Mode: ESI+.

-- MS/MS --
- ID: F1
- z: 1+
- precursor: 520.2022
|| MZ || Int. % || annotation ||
|| 53.039 || 3 ||  ||
|| 69.034 || 7 || C4H5O+ ||
|| 79.055 || 4 || C6H7+ ||
|| 81.034 || 14 || C5H5O+ ||
|| 85.029 || 10 || C4H5O2+ ||
|| 95.049 || 6 || C6H7O+ ||
|| 97.029 || 9 || C5H5O2+ ||
|| 99.044 || 2 ||  ||
|| 105.034 || 100 || C7H5O+ ||
|| 109.029 || 9 || C6H5O2+ ||
|| 123.044 || 9 || C7H7O2+ ||
|| 127.039 || 7 || C6H7O3+ ||
|| 249.075 || 21 || C13H13O5+ ||
|| 267.086 || 19 || C13H15O6+ ||
Call: Best formula C22H30O13 as [M+NH4]+; not identified further. Energy setting: 27.5.

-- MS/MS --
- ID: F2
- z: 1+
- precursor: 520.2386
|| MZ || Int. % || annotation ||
|| 53.039 || 4 || C4H5+ ||
|| 69.034 || 9 || C4H5O+ ||
|| 71.050 || 2 ||  ||
|| 79.055 || 6 || C6H7+ ||
|| 81.034 || 15 || C5H5O+ ||
|| 81.071 || 4 ||  ||
|| 85.029 || 10 || C4H5O2+ ||
|| 93.070 || 3 ||  ||
|| 95.049 || 6 || C6H7O+ ||
|| 95.086 || 3 ||  ||
|| 97.029 || 10 || C5H5O2+ ||
|| 99.044 || 3 ||  ||
|| 105.034 || 100 || C7H5O+ ||
|| 105.070 || 4 || C8H9+ ||
|| 107.086 || 4 ||  ||
|| 109.029 || 9 || C6H5O2+ ||
|| 109.101 || 3 ||  ||
|| 123.044 || 10 || C7H7O2+ ||
|| 127.039 || 7 || C6H7O3+ ||
|| 133.101 || 4 ||  ||
|| 249.075 || 19 || C13H13O5+ ||
|| 267.086 || 20 || C13H15O6+ ||
Call: Ion C23H38NO12+, likely [M+NH4]+ of C23H34O12; structure open. Estimated probability 0.98. Energy setting: 27.5.

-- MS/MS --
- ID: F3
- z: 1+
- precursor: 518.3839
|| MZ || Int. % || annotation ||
|| 55.055 || 16 || C4H7+ ||
|| 67.055 || 34 || C5H7+ ||
|| 79.055 || 37 || C6H7+ ||
|| 81.070 || 100 || C6H9+ ||
|| 91.055 || 50 || C7H7+ ||
|| 92.087 || 39 ||  ||
|| 92.094 || 17 ||  ||
|| 93.070 || 93 || C7H9+ ||
|| 95.050 || 14 || C6H7O+ ||
|| 95.086 || 71 || C7H11+ ||
|| 105.070 || 91 || C8H9+ ||
|| 107.086 || 49 || C8H11+ ||
|| 109.102 || 17 || C8H13+ ||
|| 119.086 || 90 || C9H11+ ||
|| 121.101 || 51 || C9H13+ ||
|| 131.085 || 29 || C10H11+ ||
|| 133.101 || 39 || C10H13+ ||
|| 145.101 || 53 || C11H13+ ||
|| 147.117 || 43 || C11H15+ ||
|| 157.101 || 14 || C12H13+ ||
|| 159.117 || 53 || C12H15+ ||
|| 187.147 || 16 ||  ||
Call: Ion C31H52NO5+, likely [M+NH4]+ of C31H48O5; structure open. Estimated probability 0.97. Energy setting: 27.5.

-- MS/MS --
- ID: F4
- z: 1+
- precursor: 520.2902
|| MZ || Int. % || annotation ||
|| 69.034 || 8 || C4H5O+ ||
|| 79.055 || 9 || C6H7+ ||
|| 81.034 || 16 || C5H5O+ ||
|| 81.070 || 12 || C6H9+ ||
|| 93.070 || 13 || C7H9+ ||
|| 95.049 || 9 || C6H7O+ ||
|| 95.086 || 13 || C7H11+ ||
|| 97.029 || 8 || C5H5O2+ ||
|| 105.034 || 100 || C7H5O+ ||
|| 105.070 || 23 || C8H9+ ||
|| 107.086 || 15 || C8H11+ ||
|| 109.101 || 9 || C8H13+ ||
|| 119.086 || 24 || C9H11+ ||
|| 121.101 || 10 || C9H13+ ||
|| 131.085 || 14 || C10H11+ ||
|| 133.101 || 14 || C10H13+ ||
|| 145.101 || 26 || C11H13+ ||
|| 159.116 || 16 || C12H15+ ||
|| 173.132 || 21 || C13H17+ ||
|| 187.148 || 8 || C14H19+ ||
|| 201.163 || 29 || C15H21+ ||
|| 249.075 || 12 ||  ||
Call: Ion C28H42NO8+, likely [M+NH4]+ of C28H38O8; structure open. Estimated probability 0.99. Energy setting: 27.5.

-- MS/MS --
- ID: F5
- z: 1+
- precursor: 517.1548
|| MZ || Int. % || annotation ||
|| 69.034 || 3 ||  ||
|| 85.029 || 9 || C4H5O2+ ||
|| 89.039 || 5 || C7H5+ ||
|| 97.029 || 3 ||  ||
|| 107.049 || 2 ||  ||
|| 110.071 || 3 ||  ||
|| 117.034 || 8 || C8H5O+ ||
|| 135.044 || 23 || C8H7O2+ ||
|| 145.028 || 14 || C9H5O2+ ||
|| 163.039 || 100 || C9H7O3+ ||
Call: Ion formula C22H29O14+; adduct and structure open. Estimated probability 1.00. Energy setting: 27.5.

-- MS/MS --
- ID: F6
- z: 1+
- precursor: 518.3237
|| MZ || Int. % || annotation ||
|| 60.082 || 24 || C3H10N+ ||
|| 67.055 || 4 || C5H7+ ||
|| 71.074 || 7 ||  ||
|| 81.070 || 4 ||  ||
|| 86.097 || 74 || C5H12N+ ||
|| 92.088 || 4 ||  ||
|| 93.070 || 4 || C7H9+ ||
|| 98.984 || 6 || H4O4P+ ||
|| 104.107 || 100 || C5H14NO+ ||
|| 125.000 || 42 || C2H6O4P+ ||
|| 184.073 || 95 || C5H15NO4P+ ||
|| 500.313 || 7 || C26H47NO6P+ (H2O lost) ||
|| 518.323 || 32 || precursor ||
Call: lysophosphatidylcholine; LPC 18:3; C26H48NO7P; [M+H]+. Energy setting: 27.5.

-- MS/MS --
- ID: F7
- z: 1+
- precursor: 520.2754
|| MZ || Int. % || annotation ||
|| 61.029 || 7 || C2H5O2+ ||
|| 69.034 || 16 || C4H5O+ ||
|| 81.034 || 7 || C5H5O+ ||
|| 81.070 || 7 || C6H9+ ||
|| 85.029 || 70 || C4H5O2+ ||
|| 93.070 || 6 || C7H9+ ||
|| 97.029 || 18 || C5H5O2+ ||
|| 105.070 || 100 || C8H9+ ||
|| 107.086 || 6 || C8H11+ ||
|| 109.029 || 8 || C6H5O2+ ||
|| 109.065 || 5 || C7H9O+ ||
|| 109.101 || 5 || C8H13+ ||
|| 117.034 || 6 || C8H5O+ ||
|| 119.085 || 8 || C9H11+ ||
|| 127.039 || 15 || C6H7O3+ ||
|| 133.101 || 6 || C10H13+ ||
|| 145.028 || 15 || C9H5O2+ ||
|| 145.049 || 12 || C6H9O4+ ||
|| 147.044 || 10 || C9H7O2+ ||
|| 161.132 || 38 || C12H17+ ||
|| 163.060 || 6 || C6H11O5+ ||
|| 177.054 || 19 || C10H9O3+ ||
Call: Ion C24H42NO11+, likely [M+NH4]+ of C24H38O11; structure open. Estimated probability 0.99. Energy setting: 27.5.

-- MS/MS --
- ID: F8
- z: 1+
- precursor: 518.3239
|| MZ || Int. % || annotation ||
|| 60.082 || 10 || C3H10N+ ||
|| 71.074 || 4 ||  ||
|| 86.097 || 50 || C5H12N+ ||
|| 98.985 || 4 || H4O4P+ ||
|| 104.107 || 4 ||  ||
|| 125.000 || 35 || C2H6O4P+ ||
|| 184.073 || 100 || C5H15NO4P+ ||
|| 518.323 || 4 || precursor ||
Call: Level 3: LPC 18:3 | C26H48NO7P | [M+H]+. Energy setting: 27.5.

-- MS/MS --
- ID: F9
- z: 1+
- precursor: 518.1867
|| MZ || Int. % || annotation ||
|| 91.055 || 5 || C7H7+ ||
|| 119.049 || 21 || C8H7O+ ||
|| 147.044 || 100 || C9H7O2+ ||
Call: Ion C22H32NO13+, likely [M+NH4]+ of C22H28O13; structure open. Estimated probability 0.89. Energy setting: 27.5.

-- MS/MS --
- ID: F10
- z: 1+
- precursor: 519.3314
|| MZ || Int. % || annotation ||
|| 81.070 || 12 || C6H9+ ||
|| 93.070 || 16 || C7H9+ ||
|| 95.086 || 17 || C7H11+ ||
|| 105.070 || 30 || C8H9+ ||
|| 107.086 || 19 || C8H11+ ||
|| 119.085 || 36 || C9H11+ ||
|| 121.101 || 14 || C9H13+ ||
|| 131.085 || 12 || C10H11+ ||
|| 133.101 || 18 || C10H13+ ||
|| 145.101 || 17 || C11H13+ ||
|| 147.117 || 13 || C11H15+ ||
|| 156.093 || 13 || C12H12+• ||
|| 157.101 || 12 || C12H13+ ||
|| 159.117 || 21 || C12H15+ ||
|| 161.096 || 12 || C11H13O+ ||
|| 161.132 || 15 || C12H17+ ||
|| 171.117 || 19 || C13H15+ ||
|| 173.132 || 16 || C13H17+ ||
|| 175.148 || 17 || C13H19+ ||
|| 189.163 || 22 || C14H21+ ||
|| 501.320 || 43 || C30H45O6+ (H2O lost) ||
|| 519.331 || 100 || precursor ||
Call: Ion C30H47O7+, likely [M+H]+ of C30H46O7; structure open. Estimated probability 0.92. Energy setting: 27.5.

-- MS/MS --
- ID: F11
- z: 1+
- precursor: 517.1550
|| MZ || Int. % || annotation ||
|| 89.039 || 5 || C7H5+ ||
|| 107.050 || 2 ||  ||
|| 117.034 || 8 || C8H5O+ ||
|| 135.044 || 21 || C8H7O2+ ||
|| 145.028 || 16 || C9H5O2+ ||
|| 163.039 || 100 || C9H7O3+ ||
Call: Ion formula C22H29O14+; adduct and structure open. Estimated probability 1.00. Energy setting: 27.5.

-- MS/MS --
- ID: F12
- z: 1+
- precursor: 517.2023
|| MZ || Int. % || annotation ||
|| 57.034 || 4 ||  ||
|| 61.029 || 9 || C2H5O2+ ||
|| 69.034 || 48 || C4H5O+ ||
|| 71.050 || 5 || C4H7O+ ||
|| 81.034 || 18 || C5H5O+ ||
|| 81.070 || 3 ||  ||
|| 85.029 || 73 || C4H5O2+ ||
|| 86.097 || 3 ||  ||
|| 92.090 || 4 ||  ||
|| 97.029 || 42 || C5H5O2+ ||
|| 99.044 || 16 || C5H7O2+ ||
|| 105.034 || 4 ||  ||
|| 109.029 || 100 || C6H5O2+ ||
|| 127.039 || 67 || C6H7O3+ ||
|| 137.060 || 5 || C8H9O2+ ||
|| 139.039 || 6 || C7H7O3+ ||
|| 145.049 || 20 || C6H9O4+ ||
|| 169.049 || 11 || C8H9O4+ ||
|| 184.074 || 3 ||  ||
|| 187.060 || 15 || C8H11O5+ ||
|| 205.070 || 80 || C8H13O6+ ||
|| 251.139 || 6 || C13H19N2O3+ ||
Call: Ion C22H33N2O12+, likely [M+NH4]+ of C22H29NO12; structure open. Likely class: Organooxygen compounds. Estimated probability 0.95. Energy setting: 27.5.
Structure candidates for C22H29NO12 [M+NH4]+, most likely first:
CC(=O)OC1C(OCC2OC(OC(C#N)c3ccccc3)C(O)C(O)C2O)OC(CO)C(O)C1O (in silico), p=12%
CC(=O)OC1C(OC2C(OC(C#N)c3ccccc3)OC(CO)C(O)C2O)OC(CO)C(O)C1O (in silico), p=4%
none of these, p=84%

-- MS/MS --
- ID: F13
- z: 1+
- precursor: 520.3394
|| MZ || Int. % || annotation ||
|| 60.081 || 21 || C3H10N+ ||
|| 67.055 || 6 || C5H7+ ||
|| 71.074 || 8 ||  ||
|| 81.070 || 6 || C6H9+ ||
|| 86.097 || 71 || C5H12N+ ||
|| 95.086 || 4 || C7H11+ ||
|| 98.984 || 5 || H4O4P+ ||
|| 104.107 || 92 || C5H14NO+ ||
|| 125.000 || 43 || C2H6O4P+ ||
|| 184.073 || 100 || C5H15NO4P+ ||
|| 502.327 || 6 ||  ||
|| 520.339 || 28 || precursor ||
Call: Lipid: LPC 18:2 (C26H50NO7P, [M+H]+). Energy setting: 27.5.

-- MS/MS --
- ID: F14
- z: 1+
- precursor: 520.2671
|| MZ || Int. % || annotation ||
|| 55.055 || 17 || C4H7+ ||
|| 57.034 || 15 || C3H5O+ ||
|| 67.055 || 54 || C5H7+ ||
|| 69.071 || 14 || C5H9+ ||
|| 79.055 || 28 || C6H7+ ||
|| 81.070 || 50 || C6H9+ ||
|| 88.040 || 9 || C3H6NO2+ ||
|| 91.055 || 15 || C7H7+ ||
|| 93.070 || 34 || C7H9+ ||
|| 95.086 || 41 || C7H11+ ||
|| 98.985 || 8 || H4O4P+ ||
|| 105.070 || 13 || C8H9+ ||
|| 107.086 || 20 || C8H11+ ||
|| 109.101 || 13 || C8H13+ ||
|| 119.085 || 13 || C9H11+ ||
|| 121.101 || 16 || C9H13+ ||
|| 131.086 || 9 || C10H11+ ||
|| 133.101 || 10 || C10H13+ ||
|| 135.117 || 7 || C10H15+ ||
|| 145.102 || 10 || C11H13+ ||
|| 335.257 || 100 || C21H35O3+ (C3H8NO6P lost) ||
|| 355.262 || 5 ||  ||
Call: Ion formula C24H43NO9P+; adduct and structure open. Estimated probability 0.99. Energy setting: 27.5.

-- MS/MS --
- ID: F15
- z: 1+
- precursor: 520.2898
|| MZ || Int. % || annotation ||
|| 67.055 || 11 || C5H7+ ||
|| 79.055 || 13 || C6H7+ ||
|| 81.034 || 15 || C5H5O+ ||
|| 81.070 || 24 || C6H9+ ||
|| 91.055 || 13 || C7H7+ ||
|| 93.070 || 19 || C7H9+ ||
|| 95.086 || 18 || C7H11+ ||
|| 105.034 || 100 || C7H5O+ ||
|| 105.070 || 54 || C8H9+ ||
|| 107.086 || 16 || C8H11+ ||
|| 109.101 || 12 || C8H13+ ||
|| 117.070 || 11 || C9H9+ ||
|| 119.086 || 38 || C9H11+ ||
|| 121.101 || 11 || C9H13+ ||
|| 131.085 || 26 || C10H11+ ||
|| 133.101 || 19 || C10H13+ ||
|| 145.101 || 66 || C11H13+ ||
|| 159.117 || 38 || C12H15+ ||
|| 161.132 || 15 || C12H17+ ||
|| 173.132 || 21 || C13H17+ ||
|| 201.164 || 33 || C15H21+ ||
|| 249.075 || 17 || C13H13O5+ ||
Call: Ion C28H42NO8+, likely [M+NH4]+ of C28H38O8; structure open. Likely class: Prenol lipids. Estimated probability 0.99. Energy setting: 27.5.

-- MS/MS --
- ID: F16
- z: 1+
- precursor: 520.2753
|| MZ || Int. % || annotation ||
|| 61.029 || 7 || C2H5O2+ ||
|| 69.034 || 15 || C4H5O+ ||
|| 81.034 || 8 || C5H5O+ ||
|| 81.070 || 8 || C6H9+ ||
|| 85.029 || 67 || C4H5O2+ ||
|| 93.070 || 8 || C7H9+ ||
|| 97.029 || 18 || C5H5O2+ ||
|| 105.034 || 5 || C7H5O+ ||
|| 105.070 || 100 || C8H9+ ||
|| 107.086 || 5 || C8H11+ ||
|| 109.029 || 8 || C6H5O2+ ||
|| 109.065 || 6 || C7H9O+ ||
|| 117.033 || 7 || C8H5O+ ||
|| 119.086 || 7 || C9H11+ ||
|| 121.101 || 5 || C9H13+ ||
|| 127.039 || 14 || C6H7O3+ ||
|| 133.101 || 5 || C10H13+ ||
|| 145.028 || 16 || C9H5O2+ ||
|| 145.049 || 11 || C6H9O4+ ||
|| 147.044 || 7 || C9H7O2+ ||
|| 161.132 || 39 || C12H17+ ||
|| 177.054 || 22 || C10H9O3+ ||
Call: Ion C24H42NO11+, likely [M+NH4]+ of C24H38O11; structure open. Estimated probability 0.99. Energy setting: 27.5.

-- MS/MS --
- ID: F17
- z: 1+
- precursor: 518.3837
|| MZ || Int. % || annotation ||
|| 55.055 || 12 || C4H7+ ||
|| 67.055 || 41 || C5H7+ ||
|| 69.070 || 21 || C5H9+ ||
|| 79.055 || 24 || C6H7+ ||
|| 81.070 || 100 || C6H9+ ||
|| 91.055 || 36 || C7H7+ ||
|| 92.088 || 11 ||  ||
|| 93.070 || 66 || C7H9+ ||
|| 95.049 || 10 || C6H7O+ ||
|| 95.086 || 58 || C7H11+ ||
|| 105.070 || 56 || C8H9+ ||
|| 107.086 || 48 || C8H11+ ||
|| 109.065 || 12 || C7H9O+ ||
|| 109.101 || 26 || C8H13+ ||
|| 119.086 || 42 || C9H11+ ||
|| 121.101 || 34 || C9H13+ ||
|| 131.085 || 9 || C10H11+ ||
|| 133.101 || 20 || C10H13+ ||
|| 145.101 || 30 || C11H13+ ||
|| 147.117 || 12 || C11H15+ ||
|| 159.116 || 29 || C12H15+ ||
|| 213.163 || 9 || C16H21+ ||
Call: Ion C31H52NO5+, likely [M+NH4]+ of C31H48O5; structure open. Estimated probability 0.97. Energy setting: 27.5.

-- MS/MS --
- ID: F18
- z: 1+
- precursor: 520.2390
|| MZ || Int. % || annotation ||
|| 53.039 || 3 ||  ||
|| 69.034 || 7 || C4H5O+ ||
|| 71.050 || 2 ||  ||
|| 79.055 || 6 || C6H7+ ||
|| 81.034 || 15 || C5H5O+ ||
|| 81.070 || 3 ||  ||
|| 85.029 || 11 || C4H5O2+ ||
|| 93.070 || 3 ||  ||
|| 95.049 || 6 || C6H7O+ ||
|| 95.086 || 3 ||  ||
|| 97.029 || 9 || C5H5O2+ ||
|| 99.044 || 3 ||  ||
|| 105.034 || 100 || C7H5O+ ||
|| 105.070 || 4 ||  ||
|| 107.086 || 4 ||  ||
|| 109.029 || 9 || C6H5O2+ ||
|| 121.101 || 2 ||  ||
|| 123.044 || 11 || C7H7O2+ ||
|| 127.039 || 6 || C6H7O3+ ||
|| 133.101 || 4 ||  ||
|| 249.075 || 18 || C13H13O5+ ||
|| 267.086 || 18 || C13H15O6+ ||
Call: Ion C23H38NO12+, likely [M+NH4]+ of C23H34O12; structure open. Estimated probability 0.98. Energy setting: 27.5.

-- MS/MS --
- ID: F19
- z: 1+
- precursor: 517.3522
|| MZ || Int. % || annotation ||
|| 81.070 || 13 || C6H9+ ||
|| 93.070 || 16 || C7H9+ ||
|| 95.086 || 19 || C7H11+ ||
|| 105.070 || 30 || C8H9+ ||
|| 107.086 || 19 || C8H11+ ||
|| 119.086 || 34 || C9H11+ ||
|| 121.101 || 18 || C9H13+ ||
|| 131.086 || 11 || C10H11+ ||
|| 133.101 || 16 || C10H13+ ||
|| 145.101 || 17 || C11H13+ ||
|| 157.101 || 11 || C12H13+ ||
|| 159.117 || 14 || C12H15+ ||
|| 173.132 || 12 || C13H17+ ||
|| 175.148 || 14 || C13H19+ ||
|| 187.148 || 14 || C14H19+ ||
|| 189.164 || 19 || C14H21+ ||
|| 403.299 || 12 ||  ||
|| 421.309 || 27 ||  ||
|| 457.331 || 19 || C29H45O4+ (C2H4O2 lost) ||
|| 481.331 || 20 ||  ||
|| 499.342 || 11 || C31H47O5+ (H2O lost) ||
|| 517.352 || 100 || precursor ||
Call: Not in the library, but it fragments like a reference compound (COC(=O)C1(C)CCC2(C)CCC3(C)C(=CC(=O)C4C5(C)CCC(=O)C(C)(C)C5CCC43C)C2C1) offset by +34.0055 = +H2O2. 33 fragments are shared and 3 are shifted. So [M+H]+ of C31H48O6. Suggests two hydroxyls across a double bond. The link is tentative. Energy setting: 27.5.

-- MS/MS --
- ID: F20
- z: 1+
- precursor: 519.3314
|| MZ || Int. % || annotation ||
|| 81.070 || 65 || C6H9+ ||
|| 93.070 || 54 || C7H9+ ||
|| 95.086 || 81 || C7H11+ ||
|| 105.070 || 90 || C8H9+ ||
|| 107.086 || 74 || C8H11+ ||
|| 109.101 || 45 || C8H13+ ||
|| 119.086 || 100 || C9H11+ ||
|| 121.101 || 43 || C9H13+ ||
|| 131.085 || 67 || C10H11+ ||
|| 133.101 || 58 || C10H13+ ||
|| 143.085 || 56 || C11H11+ ||
|| 145.101 || 84 || C11H13+ ||
|| 157.101 || 65 || C12H13+ ||
|| 159.117 || 53 || C12H15+ ||
|| 171.116 || 49 || C13H15+ ||
|| 173.132 || 48 || C13H17+ ||
|| 175.148 || 37 || C13H19+ ||
|| 201.127 || 40 || C14H17O+ ||
|| 437.305 || 36 || C29H41O3+ (CH6O4 lost) ||
|| 453.299 || 39 || C29H41O4+ (CH6O3 lost) ||
|| 473.325 || 40 || C29H45O5+ (CH2O2 lost) ||
|| 483.310 || 48 || C30H43O5+ (2 H2O lost) ||
Call: Ion C30H47O7+, likely [M+H]+ of C30H46O7; structure open. Estimated probability 0.92. Energy setting: 27.5.

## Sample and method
Organism listed for the study: Prunus persica
Mass spectrometer: Q Exactive
Dataset: Reference metabolome of Prunus persica, several tissues, redundant spectra removed
